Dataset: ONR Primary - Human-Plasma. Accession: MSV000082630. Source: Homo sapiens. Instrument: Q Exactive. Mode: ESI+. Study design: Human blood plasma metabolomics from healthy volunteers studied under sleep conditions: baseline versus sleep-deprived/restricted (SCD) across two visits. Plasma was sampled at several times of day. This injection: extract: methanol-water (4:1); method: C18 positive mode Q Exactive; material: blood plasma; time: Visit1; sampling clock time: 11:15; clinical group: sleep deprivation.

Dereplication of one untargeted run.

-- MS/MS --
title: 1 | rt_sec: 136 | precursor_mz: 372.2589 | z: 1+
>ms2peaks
{"mz": 89.0595, "i": 1.00} C4H9O2+, {"mz": 133.0857, "i": 0.79} C6H13O3+, {"mz": 327.2000, "i": 0.53} C14H31O8+, {"mz": 177.1115, "i": 0.24} C8H17O4+, {"mz": 372.2599, "i": 0.09} precursor
{"mz": 179.9765, "i": 0.08}, {"mz": 236.0634, "i": 0.07}, {"mz": 302.2531, "i": 0.07}, {"mz": 174.9992, "i": 0.07}, {"mz": 73.8744, "i": 0.06}
Annotation: C16H38NO8+; most likely C16H34O8 as [M+NH4]+. No structure assigned. Class: Organooxygen compounds. (p = 0.93).
Possible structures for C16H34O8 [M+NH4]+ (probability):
CCOCCOCCOCCOCCOCCOCCOCCO: 20%
something else: 80%

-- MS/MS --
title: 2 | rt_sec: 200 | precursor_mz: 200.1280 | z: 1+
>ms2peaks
{"mz": 154.1226, "i": 1.00} C9H16NO+, {"mz": 112.1119, "i": 0.49} C7H14N+, {"mz": 74.0965, "i": 0.46} C4H12N+, {"mz": 200.1273, "i": 0.44} precursor, {"mz": 158.1179, "i": 0.35} C8H16NO2+
{"mz": 117.9594, "i": 0.08}, {"mz": 96.0810, "i": 0.08} C6H10N+, {"mz": 136.1118, "i": 0.08} C9H14N+, {"mz": 174.8904, "i": 0.06}, {"mz": 88.9380, "i": 0.05}
Annotation: C10H18NO3+; most likely C10H17NO3 as [M+H]+. No structure assigned. Class: Carboxylic acids and derivatives. (p = 0.95).
Possible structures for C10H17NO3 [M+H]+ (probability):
CC(=O)CC(C)=NC(C(=O)O)C(C)C (in silico): 15%
something else: 85%

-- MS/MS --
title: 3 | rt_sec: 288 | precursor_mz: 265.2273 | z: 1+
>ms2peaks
{"mz": 69.0450, "i": 1.00} C3H5N2+, {"mz": 265.2269, "i": 0.58} precursor, {"mz": 95.0854, "i": 0.06} C7H11+, {"mz": 109.1013, "i": 0.05} C8H13+, {"mz": 83.0857, "i": 0.04} C6H11+
{"mz": 81.0699, "i": 0.03}, {"mz": 82.8689, "i": 0.03}
Annotation: C16H29N2O+; most likely C16H28N2O as [M+H]+. No structure assigned. Class: Azoles. (p = 0.90).
Possible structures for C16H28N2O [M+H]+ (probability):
1-imidazol-1-yltridecan-1-one, CCCCCCCCCCCCC(=O)n1ccnc1: 42%
1-cyclohexyl-2-imidazol-1-yl-4,4-dimethylpentan-3-ol, CC(C)(C)C(O)C(CC1CCCCC1)n1ccnc1: 5%
something else: 53%

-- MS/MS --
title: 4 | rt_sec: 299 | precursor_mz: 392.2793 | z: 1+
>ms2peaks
{"mz": 392.2791, "i": 1.00} precursor, {"mz": 360.2516, "i": 0.34} C22H34NO3+, {"mz": 73.9484, "i": 0.04}, {"mz": 54.0273, "i": 0.04}
Annotation: The ion is C23H38NO4+. Class: Prenol lipids. (p = 0.93).
Possible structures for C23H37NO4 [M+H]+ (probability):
CCN1CC2(C)CCC(OC)C34C5CC6C(OC)CC(O)(C(CC23)C14)C5C6O: 47%
CCN1CC2(COC)CCCC34C5CC6C(OC)CC(O)(C(CC23)C14)C5C6O: 8%
CCN1CC2CCC(OC)C34C2CC(C)(C13)C1(O)CC(OC)C2CC4C1C2O: 4%
something else: 41%

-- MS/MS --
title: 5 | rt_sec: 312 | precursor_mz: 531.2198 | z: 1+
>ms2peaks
{"mz": 355.1893, "i": 1.00} C22H27O4+, {"mz": 531.2192, "i": 1.00} precursor, {"mz": 309.1819, "i": 0.50} C19H26NaO2+, {"mz": 370.8439, "i": 0.08}, {"mz": 328.2970, "i": 0.07}
Annotation: The ion is C26H36NaO10+. (p = 0.97)

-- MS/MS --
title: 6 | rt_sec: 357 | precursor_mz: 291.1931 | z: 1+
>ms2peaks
{"mz": 291.1925, "i": 1.00} precursor, {"mz": 93.0699, "i": 0.14} C7H9+, {"mz": 95.0853, "i": 0.10} C7H11+, {"mz": 121.1010, "i": 0.09} C9H13+, {"mz": 109.1010, "i": 0.08} C8H13+
{"mz": 269.2375, "i": 0.07}, {"mz": 166.2170, "i": 0.06}, {"mz": 79.0539, "i": 0.06} C6H7+, {"mz": 93.8697, "i": 0.06}, {"mz": 66.9313, "i": 0.06}
Annotation: The ion is C16H28NaO3+. Another ion of the same compound would help confirm this. (p = 0.92)
